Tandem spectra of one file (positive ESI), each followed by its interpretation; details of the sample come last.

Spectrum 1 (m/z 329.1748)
strong (>30%): 105.070 [C8H9+] 123.081 [C8H11O+] 145.101 233.117 [C14H17O3+ (C6H8O lost)] 311.165 [C20H23O3+ (H2O lost)] 329.175 [C20H25O4+ precursor]
medium (5-30%): 97.065 [C6H9O+] 131.086 143.086 [C11H11+] 177.091 [C11H13O2+] 191.107 [C12H15O2+] 265.159 [C19H21O+ (CH2O2 + H2O lost)] 283.169 [C19H23O2+ (CH2O2 lost)] 293.153 [C20H21O2+ (2 H2O lost)]
Assignment: The ion is C20H25O4+. Estimated probability 1.00. Observed at 401 s.

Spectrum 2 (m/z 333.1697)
strong (>30%): 131.086 145.101 169.101 [C13H13+] 185.133 [C14H17+] 187.148 [C14H19+] 211.148 [C16H19+] 229.159 [C16H21O+] 255.138 [C17H19O2+ (C2H6O3 lost)] 289.180 [C18H25O3+ (CO2 lost)] 333.169 [C19H25O5+ precursor]
medium (5-30%): 171.117 [C13H15+] 213.128 [C15H17O+] 227.143 [C16H19O+] 273.148 [C17H21O3+ (C2H4O2 lost)]
Assignment: The ion is C19H25O5+. Estimated probability 1.00. Observed at 408 s.

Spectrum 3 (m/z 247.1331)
strong (>30%): 105.070 [C8H9+] 133.065 [C9H9O+] 159.081 [C11H11O+ (C4H8O2 lost)] 173.096 [C12H13O+ (C3H6O2 lost)] 201.127 [C14H17O+ (CH2O2 lost)] 229.122 [C15H17O2+ (H2O lost)] 247.133 [C15H19O3+ precursor]
medium (5-30%): 131.086 145.101 159.117 [C12H15+ (C3H4O3 lost)] 173.132 [C13H17+ (C2H2O3 lost)] 183.117 [C14H15+ (CH2O2 + H2O lost)] 187.112 [C13H15O+ (C2H4O2 lost)] 205.122 [C13H17O2+ (C2H2O lost)]
Assignment: The ion is C15H19O3+. Estimated probability 1.00. Observed at 470 s.

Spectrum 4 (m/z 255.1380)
strong (>30%): 209.133 [C16H17+ (CH2O2 lost)] 255.138 [C17H19O2+ precursor]
medium (5-30%): 195.117 [C15H15+ (C2H4O2 lost)] 211.112 [C15H15O+ (C2H4O lost)] 227.143 [C16H19O+ (CO lost)] 237.128 [C17H17O+ (H2O lost)]
weak (<5%): 119.086 [C9H11+] 143.086 [C11H11+] 157.101 [C12H13+ (C5H6O2 lost)] 167.086 [C13H11+ (C4H8O2 lost)] 179.086 [C14H11+ (C3H8O2 lost)] 181.102 [C14H13+ (C3H6O2 lost)] 194.109 [C15H14+•] 213.127 [C15H17O+ (C2H2O lost)]
Assignment: The ion is C17H19O2+. Estimated probability 1.00. Observed at 453 s.

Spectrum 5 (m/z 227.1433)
strong (>30%): 149.096 [C10H13O+ (C6H6 lost)] 227.143 [C16H19O+ precursor]
medium (5-30%): 93.070 [C7H9+] 100.112 107.086 [C8H11+] 121.065 [C8H9O+] 121.101 [C9H13+] 135.080 [C9H11O+ (C7H8 lost)] 157.101 [C12H13+ (C4H6O lost)] 163.075 167.107 177.091 195.101 209.134 [C16H17+ (H2O lost)]
Assignment: The ion is C16H19O+. Estimated probability 0.95. Observed at 454 s.

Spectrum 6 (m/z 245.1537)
strong (>30%): 135.081 [C9H11O+] 245.154 [C16H21O2+ precursor]
medium (5-30%): 93.070 [C7H9+] 107.086 [C8H11+] 149.096 [C10H13O+ (C6H8O lost)] 153.091 [C9H13O2+ (C7H8 lost)] 157.101 [C12H13+ (C4H8O2 lost)] 163.076 [C10H11O2+ (C6H10 lost)] 167.107 [C10H15O2+ (C6H6 lost)] 171.117 [C13H15+ (C3H6O2 lost)] 181.086 195.102 213.112 227.107
Assignment: The ion is C16H21O2+. Estimated probability 1.00. Observed at 389 s.

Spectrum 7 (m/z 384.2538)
strong (>30%): 268.170 [C18H22NO+] 324.232 [C22H30NO+ (C2H4O2 lost)]
medium (5-30%): 93.070 [C7H9+] 188.107 [C12H14NO+] 212.107 [C14H14NO+] 214.123 [C14H16NO+] 222.128 [C16H16N+] 223.135 226.123 [C15H16NO+] 240.138 [C16H18NO+] 242.154 [C16H20NO+] 269.177 [C18H23NO+•] 384.253 [C24H34NO3+ precursor]
weak (<5%): 184.112 [C13H14N+]
Assignment: The ion is C24H34NO3+. Estimated probability 0.99. Observed at 422 s.

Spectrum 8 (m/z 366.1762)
strong (>30%): 129.018 [C5H5O4+] 143.034 [C6H7O4+] 185.081 [C9H13O4+] 217.107 [C10H17O5+]
medium (5-30%): 87.044 [C4H7O2+] 171.029 [C7H7O5+] 203.091 [C9H15O5+]
weak (<5%): 101.023 [C4H5O3+] 263.112 [C11H19O7+]
Assignment: Likely formula C15H24O9 ([M+NH4]+, ion C15H28NO9+). Likely class: Carboxylic acids and derivatives. Estimated probability 0.98. Observed at 408 s.

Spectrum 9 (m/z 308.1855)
strong (>30%): 153.091 [C9H13O2+] 227.143 [C16H19O+ (CH7NO3 lost)] 245.154 [C16H21O2+ (CH5NO2 lost)] 273.148 [C17H21O3+ (H2O + NH3 lost)] 291.159 [C17H23O4+ (NH3 lost)]
medium (5-30%): 93.070 107.086 [C8H11+] 151.075 [C9H11O2+] 171.080 199.148 [C15H19+] 217.159 [C15H21O+ (C2H5NO3 lost)] 255.138 [C17H19O2+ (2 H2O + NH3 lost)] 308.185 [C17H26NO4+ precursor]
weak (<5%): 135.080 [C9H11O+]
Assignment: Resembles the [M+NH4]+ spectrum of Ambrosic acid (C=C(C(=O)O)C1CC2(C)C(=O)CCC23OC1CC3C, m/z 282.1700); the precursor differs by +C2H2. Likely C17H22O4, observed as [M+NH4]+. Treat the relationship as a lead only. Observed at 454 s.

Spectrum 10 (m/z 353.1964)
strong (>30%): 157.101 [C12H13+] 193.086 [C11H13O3+] 197.133 201.091 215.143 [C15H19O+] 225.128 [C16H17O+] 229.122 243.138 [C16H19O2+] 261.149 [C16H21O3+ (C3H8O3 lost)] 271.133 [C17H19O3+ (C2H10O3 lost)]
medium (5-30%): 201.127 [C14H17O+] 219.102 [C13H15O3+] 253.122 [C17H17O2+] 275.164 [C17H23O3+ (C2H6O3 lost)]
Assignment: The ion is C19H29O6+. Estimated probability 1.00. Observed at 473 s.

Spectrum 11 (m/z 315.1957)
strong (>30%): 91.054 [C7H7+] 93.070 [C7H9+] 107.086 [C8H11+] 109.101 [C8H13+] 119.086 [C9H11+] 131.086 145.065 [C10H9O+] 145.101 163.076 [C10H11O2+] 169.101 [C13H13+] 187.112 [C13H15O+] 283.144 297.185 [C20H25O2+ (H2O lost)] 315.197 [C20H27O3+ precursor]
Assignment: The ion is C20H27O3+. Estimated probability 1.00. Observed at 391 s.

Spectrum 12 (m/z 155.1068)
strong (>30%): 109.101 [C8H13+ (CH2O2 lost)] 155.107 [C9H15O2+ precursor]
medium (5-30%): 113.060 [C6H9O2+ (C3H6 lost)] 137.096 [C9H13O+ (H2O lost)]
weak (<5%): 81.070 [C6H9+ (C3H6O2 lost)]
Assignment: Likely formula C9H14O2 ([M+H]+, ion C9H15O2+). Estimated probability 0.97. Observed at 430 s.
Structure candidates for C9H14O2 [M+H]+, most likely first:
2-nonen-4-olide, CCCCCC1C=CC(=O)O1 43%
2-butan-2-yl-2,3-dihydropyran-6-one, CCC(C)C1CC=CC(=O)O1 5%
2-butyl-3-methyl-2H-furan-5-one, CCCCC1OC(=O)C=C1C 3%
something else 49%

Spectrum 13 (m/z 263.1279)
strong (>30%): 109.029 [C6H5O2+] 263.128 [C15H19O4+ precursor]
medium (5-30%): 129.018 [C5H5O4+] 143.034 [C6H7O4+] 185.081 [C9H13O4+ (C6H6 lost)] 199.112 [C14H15O+ (CH2O2 + H2O lost)] 203.107 [C13H15O2+ (C2H4O2 lost)] 217.123 [C14H17O2+ (CH2O2 lost)] 227.107 [C15H15O2+ (2 H2O lost)] 245.117 [C15H17O3+ (H2O lost)]
weak (<5%): 165.048 171.117 [C13H15+ (C2H4O4 lost)] 175.112 [C12H15O+ (C3H4O3 lost)] 189.128 [C13H17O+ (C2H2O3 lost)]
Assignment: The ion is C15H19O4+. Estimated probability 1.00. Observed at 399 s.

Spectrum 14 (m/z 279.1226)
strong (>30%): 187.112 [C13H15O+ (C2H4O4 lost)] 191.070 [C11H11O3+ (C4H8O2 lost)] 215.107 [C14H15O2+ (CH2O2 + H2O lost)] 243.102 [C15H15O3+ (2 H2O lost)] 261.112 [C15H17O4+ (H2O lost)] 279.122 [C15H19O5+ precursor]
medium (5-30%): 95.086 [C7H11+] 131.086 145.101 159.081 [C11H11O+] 173.096 [C12H13O+] 201.091 [C13H13O2+ (C2H6O3 lost)] 205.086 [C12H13O3+ (C3H6O2 lost)] 233.117 [C14H17O3+ (CH2O2 lost)]
Assignment: Likely formula C15H18O5 ([M+H]+, ion C15H19O5+). Estimated probability 0.91. Observed at 374 s.

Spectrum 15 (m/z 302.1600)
strong (>30%): 267.123 [C14H19O5+ (H2O + NH3 lost)] 285.133 [C14H21O6+ (NH3 lost)]
medium (5-30%): 95.049 [C6H7O+] 127.075 [C7H11O2+] 155.070 [C8H11O3+] 179.107 [C11H15O2+] 181.086 [C10H13O3+] 197.117 [C11H17O3+] 207.102 [C12H15O3+ (C2H9NO3 lost)] 225.113 [C12H17O4+ (C2H7NO2 lost)] 235.097 [C13H15O4+ (CH9NO2 lost)] 302.160 [C14H24NO6+ precursor]
Assignment: Likely formula C14H20O6 ([M+NH4]+, ion C14H24NO6+). Estimated probability 1.00. Observed at 426 s.

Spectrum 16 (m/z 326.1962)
strong (>30%): 245.154 [C16H21O2+ (CH7NO3 lost)] 273.149 [C17H21O3+ (2 H2O + NH3 lost)]
medium (5-30%): 227.143 [C16H19O+ (CH9NO4 lost)] 255.138 [C17H19O2+ (H9NO3 lost)] 291.159 [C17H23O4+ (H2O + NH3 lost)]
weak (<5%): 145.101 309.168
Assignment: Likely formula C17H24O5 ([M+NH4]+, ion C17H28NO5+). Estimated probability 0.99. Observed at 389 s.

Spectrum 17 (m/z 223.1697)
strong (>30%): 187.148 [C14H19+ (2 H2O lost)] 205.159 [C14H21O+ (H2O lost)]
medium (5-30%): 107.086 [C8H11+] 113.096 [C7H13O+] 121.101 [C9H13+] 135.081 [C9H11O+ (C5H12O lost)] 135.117 [C10H15+ (C4H8O2 lost)] 145.101 149.060 151.112 [C10H15O+ (C4H8O lost)] 159.117 [C12H15+ (C2H8O2 lost)] 163.112 [C11H15O+ (C3H8O lost)] 177.164 [C13H21+ (CH2O2 lost)] 223.169 [C14H23O2+ precursor]
Assignment: The ion is C14H23O2+. Estimated probability 1.00. Observed at 436 s.

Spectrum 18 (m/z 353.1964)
strong (>30%): 105.070 [C8H9+] 145.101 157.101 [C12H13+] 183.117 [C14H15+] 197.133 215.143 [C15H19O+] 225.128 [C16H17O+] 243.138 [C16H19O2+] 253.123 [C17H17O2+] 257.154 [C17H21O2+ (C2H8O4 lost)] 271.133 [C17H19O3+ (C2H10O3 lost)] 285.148 [C18H21O3+ (CH8O3 lost)] 303.159 [C18H23O4+ (CH6O2 lost)]
medium (5-30%): 119.086 [C9H11+]
Assignment: The ion is C19H29O6+. Estimated probability 1.00. Observed at 441 s.

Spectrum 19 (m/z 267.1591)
strong (>30%): 83.049 [C5H7O+] 95.086 [C7H11+] 119.086 [C9H11+] 133.101 [C10H13+] 161.096 [C11H13O+] 175.112 [C12H15O+ (C3H8O3 lost)] 189.127 [C13H17O+ (C2H6O3 lost)] 207.138 [C13H19O2+ (C2H4O2 lost)] 217.123 [C14H17O2+ (CH6O2 lost)] 235.133 [C14H19O3+ (CH4O lost)] 249.148 [C15H21O3+ (H2O lost)] 267.159 [C15H23O4+ precursor]
medium (5-30%): 175.076 193.122
Assignment: Level 3: related to the [M+H]+ ion of a known compound, CC1C(=O)OC2C1CCC1(C)C(=O)C(=O)C(O)C(C)C21, with +H2 -O (-13.9793 Da). Ion C15H23O4+, neutral C15H22O4. The link is tentative. Observed at 420 s.

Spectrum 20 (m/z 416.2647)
strong (>30%): 104.071 [C4H10NO2+] 416.265 [C21H38NO7+ precursor]
medium (5-30%): 122.081 [C4H12NO3+] 380.244 [C21H34NO5+ (2 H2O lost)] 398.255 [C21H36NO6+ (H2O lost)]
Assignment: Tentative composition C21H38NO7+. Estimated probability 0.63. Observed at 458 s.

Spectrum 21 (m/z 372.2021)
strong (>30%): 115.075 [C6H11O2+] 195.117 [C15H15+] 213.128 [C15H17O+] 223.112 [C16H15O+] 227.107 [C15H15O2+] 241.122 [C16H17O2+] 259.133 [C16H19O3+] 269.117 [C17H17O3+] 287.128 [C17H19O4+ (CH11NO3 lost)] 301.143 [C18H21O4+ (H9NO3 lost)]
medium (5-30%): 171.117 [C13H15+] 183.117 [C14H15+] 197.133 [C15H17+] 199.112 [C14H15O+]
Assignment: The ion is C18H30NO7+. Estimated probability 0.99. Observed at 418 s.

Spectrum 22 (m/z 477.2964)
strong (>30%): 109.101 [C8H13+] 168.066 [C8H10NO3+] 204.139 [C13H18NO+] 216.139 [C14H18NO+] 231.162 [C15H21NO+•] 312.232 [C21H30NO+] 399.265 [C24H35N2O3+ (C2H6O3 lost)] 459.287 [C26H39N2O5+ (H2O lost)]
medium (5-30%): 81.070 [C6H9+] 124.076 [C7H10NO+] 176.107 [C11H14NO+] 188.107 [C12H14NO+] 230.154 [C15H20NO+] 338.212
Assignment: Likely formula C26H40N2O6 ([M+H]+, ion C26H41N2O6+). Estimated probability 0.85. Observed at 408 s.

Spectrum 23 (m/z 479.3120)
strong (>30%): 168.066 [C8H10NO3+] 314.248 [C21H32NO+] 401.280 [C24H37N2O3+ (C2H6O3 lost)] 461.302 [C26H41N2O5+ (H2O lost)]
medium (5-30%): 109.101 [C8H13+] 124.076 [C7H10NO+] 176.107 [C11H14NO+] 190.123 [C12H16NO+] 204.138 [C13H18NO+] 216.102 [C13H14NO2+] 232.170 [C15H22NO+] 234.113 [C13H16NO3+] 330.243 [C21H32NO2+] 340.228
Assignment: The ion is C26H43N2O6+. Estimated probability 1.00. Observed at 415 s.

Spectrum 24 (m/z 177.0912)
strong (>30%): 121.065 [C8H9O+ (C3H4O lost)] 149.096 [C10H13O+ (CO lost)] 177.091 [C11H13O2+ precursor]
medium (5-30%): 91.054 [C7H7+ (C4H6O2 lost)] 93.070 [C7H9+ (C4H4O2 lost)] 105.070 [C8H9+ (C3H4O2 lost)] 107.086 [C8H11+ (C3H2O2 lost)] 121.101 [C9H13+ (C2O2 lost)] 131.086 133.065 [C9H9O+ (C2H4O lost)] 159.081 [C11H11O+ (H2O lost)]
Assignment: The ion is C11H13O2+. Estimated probability 1.00. Observed at 427 s.

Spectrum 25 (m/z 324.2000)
strong (>30%): 260.201 [C17H26NO+ (CH4OS lost)]
medium (5-30%): 99.044 [C5H7O2+] 105.037 [C4H9OS+] 119.086 [C9H11+] 122.063 [C4H12NOS+] 133.101 [C10H13+] 145.086 175.148 [C13H19+] 228.147 256.141 257.153 289.180 292.118 324.199 [C18H30NO2S+ precursor]
Assignment: The ion is C18H30NO2S+. Estimated probability 0.97. Observed at 457 s.

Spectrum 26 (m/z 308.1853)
strong (>30%): 245.154 [C16H21O2+ (CH5NO2 lost)] 273.148 [C17H21O3+ (H2O + NH3 lost)] 291.159 [C17H23O4+ (NH3 lost)]
medium (5-30%): 227.143 [C16H19O+ (CH7NO3 lost)] 255.138 [C17H19O2+ (2 H2O + NH3 lost)]
weak (<5%): 145.101
Assignment: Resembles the [M+NH4]+ spectrum of Psilostachyin B (C=C1C(=O)OC2C1CCC(C)=C1CCC(=O)OC12C, m/z 280.1543); the precursor differs by +C2H4. That gives C17H22O4 ([M+NH4]+). The formula is firmer than the structure. Observed at 475 s.

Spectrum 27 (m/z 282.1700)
strong (>30%): 201.128 [C14H17O+ (CH7NO3 lost)] 229.123 [C15H17O2+ (2 H2O + NH3 lost)] 247.133 [C15H19O3+ (H2O + NH3 lost)]
medium (5-30%): 125.060 [C7H9O2+] 133.065 [C9H9O+] 145.101 153.055 [C8H9O3+] 154.058 159.081 173.096 [C12H13O+] 189.091 [C12H13O2+ (C3H11NO2 lost)] 209.117 [C12H17O3+ (C3H7NO lost)] 219.138 [C14H19O2+ (CH5NO2 lost)] 265.144 [C15H21O4+ (NH3 lost)]
Assignment: Likely formula C15H20O4 ([M+NH4]+, ion C15H24NO4+). Likely class: Prenol lipids. Estimated probability 0.99. Observed at 472 s.

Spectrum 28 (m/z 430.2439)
strong (>30%): 289.143 321.170 [C18H25O5+]
medium (5-30%): 197.133 [C15H17+] 199.112 [C14H15O+] 215.143 [C15H19O+] 217.123 [C14H17O2+] 225.128 [C16H17O+] 243.138 253.123 271.133 277.143 303.159 [C18H23O4+]
weak (<5%): 183.117 [C14H15+] 227.107 [C15H15O2+]
Assignment: Likely formula C21H32O8 ([M+NH4]+, ion C21H36NO8+). Estimated probability 0.99. Observed at 439 s.

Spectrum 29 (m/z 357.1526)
strong (>30%): 285.095 [C11H18NaO7+ (C4H8O lost)] 357.153 [C15H26NaO8+ precursor]
medium (5-30%): 93.070 [C7H9+] 105.070 [C8H9+] 107.086 [C8H11+] 119.086 [C9H11+] 131.086 145.101 157.101 [C12H13+] 159.081 [C11H11O+] 159.117 [C12H15+] 244.141 251.090 293.102
Assignment: Likely formula C15H26O8 ([M+Na]+, ion C15H26NaO8+). Likely class: Carboxylic acids and derivatives. This ion alone may not settle the call. Estimated probability 0.91. Observed at 423 s.

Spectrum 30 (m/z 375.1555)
strong (>30%): 241.097 [C14H13N2O2+] 301.118 [C16H17N2O4+ (C3H6O2 lost)] 315.133 [C17H19N2O4+ (C2H4O2 lost)] 375.155 [C19H23N2O6+ precursor]
medium (5-30%): 226.087 [C14H12NO2+] 268.097 [C16H14NO3+] 269.092 [C15H13N2O3+] 270.112 [C16H16NO3+] 273.123 [C15H17N2O3+] 283.108 [C16H15N2O3+ (C3H8O3 lost)] 298.107 [C17H16NO4+ (C2H7NO2 lost)] 311.102 [C17H15N2O4+ (C2H8O2 lost)] 343.129 [C18H19N2O5+ (CH4O lost)] 347.160 [C18H23N2O5+ (CO lost)]
Assignment: Likely formula C19H22N2O6 ([M+H]+, ion C19H23N2O6+). Estimated probability 0.92. Observed at 373 s.

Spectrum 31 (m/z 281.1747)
strong (>30%): 185.133 [C14H17+ (C2H8O4 lost)] 203.143 [C14H19O+ (C2H6O3 lost)] 213.128 [C15H17O+ (CH8O3 lost)] 231.138 [C15H19O2+ (CH6O2 lost)]
medium (5-30%): 121.065 143.086 [C11H11+] 145.101 159.117 [C12H15+] 161.096 [C11H13O+] 163.112 171.117 [C13H15+] 189.091 189.127 [C13H17O+ (C3H8O3 lost)] 249.149 [C15H21O3+ (CH4O lost)]
Assignment: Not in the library, but it fragments like 5,8-Dihydroxy-3,5,8-trimethyl-4a,5,6,7,7a,8,9,9a-octahydroazuleno[6,5-b]furan-2(4H)-one (CC1=C2CC3C(CCC3(C)O)C(C)(O)CC2OC1=O) offset by +14.0157 = +CH2. So [M+H]+ of C16H24O4. The formula is firmer than the structure. Observed at 418 s.

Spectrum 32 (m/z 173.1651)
strong (>30%): 130.159 [C8H20N+ (HNCO lost)] 145.101 173.165 [C9H21N2O+ precursor]
medium (5-30%): 81.070 [C6H9+ (C3H12N2O lost)] 95.086 [C7H11+ (C2H10N2O lost)] 109.101 [C8H13+ (CH8N2O lost)] 113.060 117.070 117.102 [C5H13N2O+ (C4H8 lost)] 122.019 131.086 145.065 150.014 156.139 [C9H18NO+ (NH3 lost)]
Assignment: Likely formula C9H20N2O ([M+H]+, ion C9H21N2O+). Likely class: Organic carbonic acids and derivatives. Estimated probability 0.98. Observed at 432 s.
Structure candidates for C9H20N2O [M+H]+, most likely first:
1,1-dibutylurea, CCCCN(CCCC)C(N)=O 37%
something else 63%

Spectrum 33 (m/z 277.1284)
strong (>30%): 129.018 [C5H5O4+] 143.034 [C6H7O4+] 185.081 [C9H13O4+ (C3H8O3 lost)]
medium (5-30%): 101.023 [C4H5O3+] 119.034 [C4H7O4+] 143.086 [C11H11+] 157.101 185.133 199.148 217.159 227.143 245.154 259.170
weak (<5%): 145.101
Assignment: Likely formula C12H20O7 ([M+H]+, ion C12H21O7+). Likely class: Carboxylic acids and derivatives. Estimated probability 0.96. Observed at 436 s.
Structure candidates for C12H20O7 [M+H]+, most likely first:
CCCCOC(=O)CC(O)(CC(=O)OC)C(=O)OC 50%
something else 50%

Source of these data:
Source given for the study: environmental samples
Instrument: Q Exactive
Sample: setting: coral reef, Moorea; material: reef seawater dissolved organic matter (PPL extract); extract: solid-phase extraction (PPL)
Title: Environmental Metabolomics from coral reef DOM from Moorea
